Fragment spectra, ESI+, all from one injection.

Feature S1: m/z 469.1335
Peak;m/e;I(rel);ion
1;55.055;98;C4H7+
2;61.040;123;
3;83.049;244;C5H7O+
4;85.029;110;C4H5O2+
5;97.029;229;C5H5O2+
6;101.060;624;C5H9O2+
7;107.086;102;C8H11+
8;109.101;270;C8H13+
9;133.101;519;C10H13+
10;134.105;57;
11;151.112;625;C10H15O+
12;169.122;678;C10H17O2+
13;170.126;158;
14;187.148;112;C14H19+
15;193.050;1000;C10H9O4+
16;215.128;120;C11H19O4+
17;239.128;334;C13H19O4+
18;247.097;102;C14H15O4+
19;275.091;264;C15H15O5+
20;293.101;454;C15H17O6+
21;293.172;136;
22;447.347;112;
Call: Likely formula C21H24O12 ([M+H]+, ion C21H25O12+). Likely class: Coumarins and derivatives. Elutes at 223 s.

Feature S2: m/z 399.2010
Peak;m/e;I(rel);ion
1;67.055;193;C5H7+
2;71.086;632;C5H11+
3;79.054;237;C6H7+
4;81.070;254;C6H9+
5;85.101;567;C6H13+
6;93.070;416;C7H9+
7;95.085;407;C7H11+
8;99.080;792;C6H11O+
9;107.085;370;C8H11+
10;109.101;193;C8H13+
11;113.096;682;C7H13O+
12;121.101;406;C9H13+
13;131.086;174;C10H11+
14;135.080;256;C9H11O+
15;139.112;612;C9H15O+
16;141.018;134;C6H5O4+
17;149.096;240;C10H13O+
18;163.148;319;C12H19+
19;177.164;135;C13H21+
20;187.148;283;C14H19+
21;205.159;692;C14H21O+
22;223.169;1000;C14H23O2+
Call: Composition C20H31O8+; not identified further. Elutes at 224 s.

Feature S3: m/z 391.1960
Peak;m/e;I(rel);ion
1;55.055;68;C4H7+
2;57.070;65;C4H9+
3;67.055;90;C5H7+
4;69.070;75;C5H9+
5;71.086;58;C5H11+
6;81.070;384;C6H9+
7;83.086;73;C6H11+
8;93.070;65;C7H9+
9;95.085;412;C7H11+
10;97.101;108;C7H13+
11;105.070;106;C8H9+
12;119.085;175;C9H11+
13;121.101;90;C9H13+
14;133.101;105;C10H13+
15;135.117;179;C10H15+
16;137.132;1000;C10H17+
17;138.136;56;
18;149.023;432;C8H5O3+
19;155.143;166;C10H19O+
20;161.132;673;C12H17+
21;179.143;540;C12H19O+
22;197.154;91;C12H21O2+
Call: Likely formula C18H30O9 ([M+H]+, ion C18H31O9+). Elutes at 224 s.

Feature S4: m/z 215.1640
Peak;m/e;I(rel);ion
1;55.055;346;C4H7+
2;67.055;288;C5H7+
3;69.070;729;C5H9+
4;72.081;281;
5;81.070;912;C6H9+
6;90.055;362;
7;91.054;215;C7H7+
8;95.086;796;C7H11+
9;97.101;320;C7H13+
10;105.070;256;C8H9+
11;107.085;226;C8H11+
12;109.101;462;C8H13+
13;111.117;315;C8H15+
14;119.086;330;C9H11+ loss of C3H12O3
15;133.101;970;C10H13+ loss of C2H10O3
16;135.117;214;C10H15+ loss of C2H8O3
17;137.132;765;C10H17+ loss of C2H6O3
18;139.112;253;C9H15O+ loss of C3H8O2
19;151.112;1000;C10H15O+ loss of C2H8O2
20;161.097;210;
21;161.132;427;C12H17+ loss of 3 H2O
22;179.107;526;
Call: Composition C12H23O3+; not identified further. Elutes at 225 s.

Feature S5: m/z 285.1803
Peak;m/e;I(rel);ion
1;69.070;165;C5H9+
2;81.070;33;
3;83.060;79;C4H7N2+
4;84.044;218;C4H6NO+
5;85.028;53;C4H5O2+
6;93.070;21;
7;95.085;28;
8;97.101;22;
9;101.071;98;C4H9N2O+
10;111.117;56;C8H15+
11;121.101;27;
12;129.066;254;C5H9N2O2+
13;130.050;1000;C5H8NO3+
14;131.053;26;
15;139.112;216;C9H15O+
16;147.076;364;C5H11N2O3+
17;156.138;106;C9H18NO+
18;180.084;20;
19;222.149;20;
20;240.159;24;
21;268.154;75;C14H22NO4+ loss of NH3
22;285.179;157;C14H25N2O4+ precursor
Call: Composition C14H25N2O4+; not identified further. Likely class: Carboxylic acids and derivatives. Elutes at 225 s.

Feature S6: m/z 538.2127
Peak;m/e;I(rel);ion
1;81.070;93;C6H9+
2;85.028;117;C4H5O2+
3;93.070;27;
4;95.086;32;
5;104.071;278;
6;107.085;31;
7;113.023;36;
8;123.117;129;C9H15+
9;131.034;77;C5H7O4+
10;141.018;1000;C6H5O4+
11;151.112;41;C10H15O+
12;159.029;412;C6H7O5+
13;169.122;119;C10H17O2+
14;177.040;66;C6H9O6+
15;205.099;33;
16;247.170;29;
17;253.086;107;C16H13O3+
18;285.113;139;C17H17O4+
19;327.122;170;C19H19O5+
20;328.124;27;
21;345.135;27;
22;363.215;88;C21H31O5+
Call: Composition C22H36NO14+; not identified further. Elutes at 226 s.

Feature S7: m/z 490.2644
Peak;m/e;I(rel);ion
1;60.081;60;C3H10N+
2;61.040;35;
3;69.034;25;
4;69.070;47;C5H9+
5;73.029;39;
6;83.086;22;
7;85.028;1000;C4H5O2+
8;107.086;21;
9;113.023;22;
10;135.117;30;
11;141.018;25;
12;144.102;34;
13;153.127;116;C10H17O+
14;157.050;81;C7H9O4+
15;171.137;35;
16;235.169;27;
17;255.159;250;C14H23O4+
18;295.098;19;
19;314.232;765;C17H32NO4+
20;315.235;65;
21;472.255;20;
22;490.265;207;C23H40NO10+ precursor
Call: Composition C23H40NO10+; not identified further. Likely class: Fatty Acyls. Elutes at 228 s.

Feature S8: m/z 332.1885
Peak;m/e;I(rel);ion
1;81.070;411;C6H9+
2;83.086;135;C6H11+
3;85.028;182;C4H5O2+
4;93.070;205;C7H9+
5;95.085;371;C7H11+
6;107.085;153;C8H11+
7;109.101;153;C8H13+
8;121.065;242;C8H9O+
9;131.086;132;C10H11+
10;135.080;177;C9H11O+
11;149.133;351;C11H17+
12;159.117;218;C12H15+
13;173.132;664;C13H17+
14;183.117;160;C14H15+
15;191.143;408;C13H19O+
16;201.127;486;C14H17O+
17;209.154;315;C13H21O2+
18;219.138;1000;C14H19O2+
19;237.148;659;C14H21O3+ loss of C2H9NOS
20;255.159;865;C14H23O4+ loss of C2H7NS
21;315.162;370;C16H27O4S+ loss of NH3
22;332.189;169;C16H30NO4S+ precursor
Call: Composition C16H30NO4S+; not identified further. Elutes at 228 s.

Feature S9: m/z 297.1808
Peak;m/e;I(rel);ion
1;61.040;933;
2;81.070;72;C6H9+
3;83.060;98;C4H7N2+
4;84.044;239;C4H6NO+
5;85.028;102;C4H5O2+
6;93.070;77;C7H9+
7;101.071;95;C4H9N2O+
8;105.069;67;C8H9+
9;107.086;85;C8H11+
10;109.101;183;C8H13+
11;123.117;62;C9H15+
12;129.066;376;C5H9N2O2+
13;130.050;1000;C5H8NO3+
14;133.101;257;C10H13+
15;147.076;521;C5H11N2O3+
16;151.112;235;C10H15O+
17;165.091;70;C10H13O2+
18;168.139;111;C10H18NO+
19;239.128;73;C13H19O4+ loss of C2H6N2
20;261.148;60;
21;279.158;83;
22;280.154;59;C15H22NO4+ loss of NH3
Call: Likely formula C15H24N2O4 ([M+H]+, ion C15H25N2O4+). Likely class: Carboxylic acids and derivatives. Elutes at 229 s.

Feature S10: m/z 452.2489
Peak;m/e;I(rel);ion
1;71.086;117;C5H11+
2;81.070;89;C6H9+
3;85.101;139;C6H13+
4;93.070;66;C7H9+
5;95.085;118;C7H11+
6;99.080;204;C6H11O+
7;107.086;77;C8H11+
8;109.101;69;C8H13+
9;113.096;279;C7H13O+
10;121.101;93;C9H13+
11;139.112;281;C9H15O+
12;141.018;102;C6H5O4+
13;163.148;113;C12H19+
14;172.043;67;
15;177.164;76;C13H21+
16;187.148;120;C14H19+
17;205.159;260;C14H21O+
18;223.169;1000;C14H23O2+
19;224.173;69;
20;238.074;66;
21;241.180;198;C14H25O3+
22;259.190;64;C14H27O4+
Call: Likely formula C20H34O10 ([M+NH4]+, ion C20H38NO10+). Elutes at 229 s.

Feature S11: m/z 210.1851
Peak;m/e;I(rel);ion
1;55.055;87;C4H7+
2;57.070;189;C4H9+
3;69.070;123;C5H9+
4;70.065;349;C4H8N+
5;81.070;153;C6H9+
6;83.086;1000;C6H11+
7;84.089;34;
8;86.060;205;C4H8NO+
9;95.085;36;
10;97.101;107;C7H13+
11;98.060;90;C5H8NO+
12;99.044;63;
13;105.070;27;
14;107.085;32;
15;114.055;92;
16;133.101;41;C10H13+ loss of C3H11NO
17;139.148;174;C10H19+ loss of C3H5NO
18;147.117;26;
19;149.097;28;
20;151.112;32;
21;164.082;38;
22;165.127;26;
Call: Composition C13H24NO+; not identified further. Elutes at 230 s.

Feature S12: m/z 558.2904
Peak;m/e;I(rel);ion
1;85.028;92;C4H5O2+
2;113.023;46;C5H5O3+
3;141.018;101;C6H5O4+
4;149.133;101;C11H17+
5;159.029;45;C6H7O5+
6;182.049;163;
7;194.049;94;
8;225.164;46;C17H21+
9;243.175;59;C17H23O+
10;250.112;343;
11;269.190;67;C19H25O+
12;271.205;68;C19H27O+
13;287.201;42;C19H27O2+
14;293.189;53;C21H25O+
15;299.200;85;C20H27O2+
16;311.200;179;
17;317.212;72;C20H29O3+
18;329.211;686;C21H29O3+
19;330.214;80;
20;347.222;1000;C21H31O4+
21;348.226;115;
22;365.232;327;C21H33O5+
Call: Likely formula C27H40O11 ([M+NH4]+, ion C27H44NO11+). Likely class: Steroids and steroid derivatives. Elutes at 230 s.
Ranked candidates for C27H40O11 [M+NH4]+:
  CC12CCC(OC3OC(C(=O)O)C(O)C(O)C3O)CC1CCC1C2C(=O)CC2(C)C1CCC2(O)C(=O)CO, p=30%
  CC12CCC(O)CC1CCC1C2C(=O)CC2(C)C1CCC2(O)C(=O)COC1OC(C(=O)O)C(O)C(O)C1O, p=19%
  not listed, p=51%

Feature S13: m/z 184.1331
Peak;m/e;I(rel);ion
1;61.040;65;
2;69.070;42;C5H9+
3;81.070;44;C6H9+
4;84.960;70;
5;93.070;38;
6;95.085;35;
7;97.101;38;
8;98.060;67;C5H8NO+ loss of C5H10O
9;100.076;57;C5H10NO+ loss of C5H8O
10;107.085;38;
11;109.065;83;C7H9O+ loss of C3H9NO
12;113.964;41;
13;114.128;1000;C7H16N+ loss of C3H2O2
14;121.101;36;
15;125.107;171;
16;126.091;706;C7H12NO+ loss of C3H6O
17;138.091;54;C8H12NO+ loss of C2H6O
18;142.050;38;
19;143.118;93;
20;156.138;40;C9H18NO+ loss of CO
21;167.082;40;
22;181.051;68;
Call: Composition C10H18NO2+; not identified further. Elutes at 230 s.
Ranked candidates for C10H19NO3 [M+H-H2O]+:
  N-Acetylaminooctanoic acid, CCCCCCC(NC(C)=O)C(=O)O, p=29%
  not listed, p=71%

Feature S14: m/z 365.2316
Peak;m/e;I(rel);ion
1;81.070;254;C6H9+
2;93.070;241;C7H9+
3;95.086;217;C7H11+
4;107.086;216;C8H11+
5;109.101;172;C8H13+
6;121.065;162;C8H9O+
7;133.101;145;C10H13+
8;135.081;176;C9H11O+
9;135.117;170;C10H15+
10;147.117;140;C11H15+
11;149.132;419;C11H17+
12;159.080;147;C11H11O+
13;175.112;165;C12H15O+
14;225.164;210;
15;243.176;193;
16;253.195;185;C19H25+
17;269.190;283;C19H25O+ loss of C2H8O4
18;293.190;137;C21H25O+ loss of H8O4
19;299.200;175;C20H27O2+ loss of CH6O3
20;311.200;344;C21H27O2+ loss of 3 H2O
21;329.211;1000;C21H29O3+ loss of 2 H2O
22;347.222;637;C21H31O4+ loss of H2O
Call: Composition C21H33O5+; not identified further. Likely class: Steroids and steroid derivatives. Elutes at 230 s.

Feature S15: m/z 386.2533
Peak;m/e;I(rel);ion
1;60.081;221;C3H10N+
2;69.070;32;
3;81.070;101;C6H9+
4;85.028;1000;C4H5O2+
5;93.070;30;
6;95.086;119;C7H11+
7;97.065;31;
8;105.070;47;C8H9+
9;119.085;52;C9H11+
10;121.101;32;
11;133.101;44;C10H13+
12;135.117;35;
13;137.132;54;C10H17+
14;144.102;65;C7H14NO2+
15;147.117;40;
16;161.132;261;C12H17+
17;171.117;54;C13H15+
18;179.143;170;C12H19O+
19;189.127;66;C13H17O+
20;207.138;66;C13H19O2+
21;281.174;65;C16H25O4+
22;386.254;934;C20H36NO6+ precursor
Call: Level 3: CAR 13:2;O2 | C20H35NO6 | [M+H]+. Elutes at 231 s.

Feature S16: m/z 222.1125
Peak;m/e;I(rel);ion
1;67.055;66;C5H7+
2;71.086;77;C5H11+
3;79.054;86;C6H7+
4;81.070;89;C6H9+
5;85.101;58;C6H13+
6;91.054;430;C7H7+
7;93.070;120;C7H9+
8;95.086;95;C7H11+
9;99.080;83;C6H11O+
10;105.070;93;C8H9+
11;107.085;93;C8H11+
12;109.101;66;C8H13+
13;117.070;61;C9H9+
14;119.085;526;C9H11+
15;121.101;91;C9H13+
16;129.070;70;C10H9+ loss of C2H7NO3
17;147.080;1000;C10H11O+ loss of C2H5NO2
18;148.084;62;
19;161.132;112;
20;163.148;69;
21;181.072;66;
22;205.159;67;
Call: Composition C12H16NO3+; not identified further. Likely class: Carboxylic acids and derivatives. Elutes at 231 s.

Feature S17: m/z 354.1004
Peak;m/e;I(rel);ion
1;69.070;26;
2;84.081;48;C5H10N+
3;85.028;29;
4;86.096;161;C5H12N+
5;107.086;18;
6;112.076;82;C6H10NO+
7;123.044;86;C7H7O2+
8;133.065;25;
9;133.101;39;
10;137.084;24;
11;147.044;56;C9H7O2+
12;151.099;25;
13;152.107;77;C9H14NO+
14;161.060;91;C10H9O2+
15;171.044;44;C11H7O2+
16;189.055;760;C11H9O3+
17;190.058;43;
18;193.122;47;C12H17O2+
19;269.011;31;
20;274.143;1000;C16H20NO3+ loss of SO3
21;275.146;78;
22;354.101;352;C16H20NO6S+ precursor
Call: Likely formula C16H19NO6S ([M+H]+, ion C16H20NO6S+). Elutes at 231 s.
Ranked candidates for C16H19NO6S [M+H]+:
  O=C(C=CC=Cc1ccc(O)c(OS(=O)(=O)O)c1)N1CCCCC1 (in silico), p=8%
  O=C(C=CC=Cc1ccc(OS(=O)(=O)O)c(O)c1)N1CCCCC1 (in silico), p=7%
  not listed, p=85%

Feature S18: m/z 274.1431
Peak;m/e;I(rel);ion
1;69.070;56;C5H9+
2;81.070;16;
3;84.081;45;C5H10N+
4;86.096;184;C5H12N+
5;95.085;19;
6;105.070;17;
7;112.076;100;C6H10NO+
8;115.054;32;
9;123.044;125;C7H7O2+
10;133.065;48;C9H9O+
11;143.049;29;
12;147.044;92;C9H7O2+
13;151.099;35;
14;152.107;100;C9H14NO+
15;161.060;115;C10H9O2+
16;171.044;69;C11H7O2+
17;189.055;1000;C11H9O3+ loss of C5H11N
18;190.058;52;
19;221.154;16;
20;238.217;42;
21;256.227;59;
22;274.143;997;C16H20NO3+ precursor
Call: Composition C16H20NO3+; not identified further. Likely class: Piperidines. Elutes at 231 s.

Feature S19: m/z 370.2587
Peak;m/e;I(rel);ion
1;60.081;193;C3H10N+
2;67.055;50;C5H7+
3;81.070;195;C6H9+
4;83.086;56;C6H11+
5;85.028;544;C4H5O2+
6;85.065;114;C5H9O+
7;93.070;72;C7H9+
8;95.086;88;C7H11+
9;99.080;91;C6H11O+
10;107.086;131;C8H11+
11;111.080;47;C7H11O+
12;121.101;80;C9H13+
13;123.117;47;C9H15+
14;133.101;167;C10H13+
15;144.102;66;C7H14NO2+
16;149.132;79;C11H17+
17;163.148;285;C12H19+
18;173.132;90;C13H17+
19;181.158;43;C12H21O+
20;191.143;73;C13H19O+
21;209.154;79;C13H21O2+
22;370.259;1000;C20H36NO5+ precursor
Call: [M+H]+ of CAR 13:2;O, C20H35NO5 (rule-based lipid annotation). Elutes at 232 s.

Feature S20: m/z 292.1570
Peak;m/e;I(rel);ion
1;69.070;987;C5H9+
2;76.022;143;C2H6NS+
3;77.006;119;C2H5OS+
4;81.070;246;C6H9+
5;83.086;164;C6H11+
6;93.070;194;C7H9+
7;95.085;175;C7H11+
8;97.065;227;C6H9O+
9;107.086;250;C8H11+
10;109.101;151;C8H13+
11;111.117;248;C8H15+
12;118.032;109;C4H8NOS+
13;122.027;940;C3H8NO2S+
14;123.117;116;C9H15+
15;130.050;437;C5H8NO3+
16;135.117;803;C10H15+
17;143.088;198;C8H15S+
18;153.127;1000;C10H17O+
19;164.038;297;C5H10NO3S+
20;171.138;253;C10H19O2+
21;187.115;260;C10H19OS+
22;275.131;362;C13H23O4S+ loss of NH3
Call: Composition C13H26NO4S+; not identified further. Likely class: Carboxylic acids and derivatives. Elutes at 232 s.

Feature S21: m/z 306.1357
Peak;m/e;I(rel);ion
1;55.018;245;C3H3O+
2;55.055;138;C4H7+
3;61.040;64;
4;76.022;610;C2H6NS+
5;81.070;71;C6H9+
6;84.044;131;C4H6NO+
7;97.101;198;C7H13+
8;102.055;84;C4H8NO2+
9;118.032;990;C4H8NOS+
10;125.096;1000;C8H13O+
11;130.050;208;C5H8NO3+
12;143.106;81;C8H15O2+
13;146.027;742;C5H8NO2S+
14;180.102;500;C10H14NO2+
15;181.105;70;
16;200.110;623;C10H18NOS+
17;218.121;105;C10H20NO2S+ loss of C3H4O3
18;224.110;194;C12H18NOS+ loss of CH6O4
19;242.121;166;C12H20NO2S+ loss of CH2O2 + H2O
20;246.115;108;C11H20NO3S+ loss of C2H4O2
21;247.100;121;C11H19O4S+ loss of C2H5NO
22;260.132;234;C12H22NO3S+ loss of CH2O2
Call: Likely formula C13H23NO5S ([M+H]+, ion C13H24NO5S+). Likely class: Carboxylic acids and derivatives. Elutes at 233 s.

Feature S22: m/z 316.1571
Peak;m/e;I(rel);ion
1;56.050;31;
2;67.055;32;
3;79.054;101;C6H7+
4;81.070;48;C6H9+
5;84.044;271;C4H6NO+
6;85.028;39;
7;88.039;184;C3H6NO2+
8;93.070;247;C7H9+
9;95.085;42;C7H11+
10;105.070;33;
11;107.085;250;C8H11+
12;122.027;137;C3H8NO2S+
13;130.050;1000;C5H8NO3+
14;131.053;24;
15;133.101;54;C10H13+
16;135.117;791;C10H15+
17;136.120;37;
18;149.060;53;C9H9O2+
19;164.038;108;C5H10NO3S+
20;167.089;91;C10H15S+
21;169.104;49;C10H17S+
22;185.099;82;C10H17OS+
Call: Level 4: C15H25NO4S | [M+H]+. Elutes at 235 s.

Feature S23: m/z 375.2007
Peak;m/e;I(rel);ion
1;69.070;302;C5H9+
2;81.070;468;C6H9+
3;83.086;305;C6H11+
4;85.028;1000;C4H5O2+
5;93.070;203;C7H9+
6;95.086;365;C7H11+
7;97.101;214;C7H13+
8;107.085;454;C8H11+
9;109.101;200;C8H13+
10;111.080;236;C7H11O+
11;121.101;223;C9H13+
12;123.117;201;C9H15+
13;125.096;229;C8H13O+
14;135.117;201;C10H15+
15;141.018;495;C6H5O4+
16;149.060;187;C9H9O2+
17;159.029;269;C6H7O5+
18;163.148;783;C12H19+
19;181.159;670;C12H21O+
20;199.170;189;C12H23O2+
21;296.125;920;C15H20O6+•
22;339.179;302;C18H27O6+ loss of 2 H2O
Call: Composition C18H31O8+; not identified further. Elutes at 236 s.

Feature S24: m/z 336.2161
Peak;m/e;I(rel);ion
1;55.055;29;
2;60.081;88;C3H10N+
3;67.054;27;
4;79.054;34;
5;81.070;33;
6;83.086;31;
7;85.028;1000;C4H5O2+
8;86.032;23;
9;91.054;57;C7H7+
10;93.070;31;
11;105.070;74;C8H9+
12;107.086;23;
13;119.086;48;C9H11+
14;121.101;24;
15;133.065;27;
16;133.101;53;C10H13+
17;144.102;47;C7H14NO2+
18;147.117;241;C11H15+
19;157.049;53;C7H9O4+
20;175.112;74;C12H15O+
21;277.143;97;C16H21O4+ loss of C3H9N
22;336.217;444;C19H30NO4+ precursor
Call: Composition C19H30NO4+; not identified further. Likely class: Fatty Acyls. Elutes at 237 s.

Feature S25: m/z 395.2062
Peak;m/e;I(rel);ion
1;81.070;139;C6H9+
2;85.029;180;C4H5O2+
3;93.070;144;C7H9+
4;95.086;208;C7H11+
5;105.070;214;C8H9+
6;107.086;176;C8H11+
7;109.101;154;C8H13+
8;119.085;181;C9H11+
9;121.101;130;C9H13+
10;123.117;57;C9H15+
11;131.085;127;C10H11+
12;133.101;91;C10H13+
13;135.117;64;C10H15+
14;145.101;359;C11H13+
15;147.117;90;C11H15+
16;159.117;280;C12H15+
17;161.132;117;C12H17+
18;173.133;103;C13H17+
19;201.164;1000;C15H21+
20;219.174;356;C15H23O+
21;331.188;343;
22;395.206;153;C21H31O7+ precursor
Call: Tentative composition C21H31O7+. Elutes at 238 s.

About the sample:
Organism: Homo sapiens
Mass spectrometer: Q Exactive
Preparation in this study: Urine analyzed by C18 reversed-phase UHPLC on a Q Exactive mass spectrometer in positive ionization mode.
Method: C18 RP-UHPLC positive mode, Q Exactive
Material: urine
Clinical group: type 1 diabetes
Title: SEED Grants - - Urine
Tags: GNPS, Urine, SEED Grants, Metabolomics
Repository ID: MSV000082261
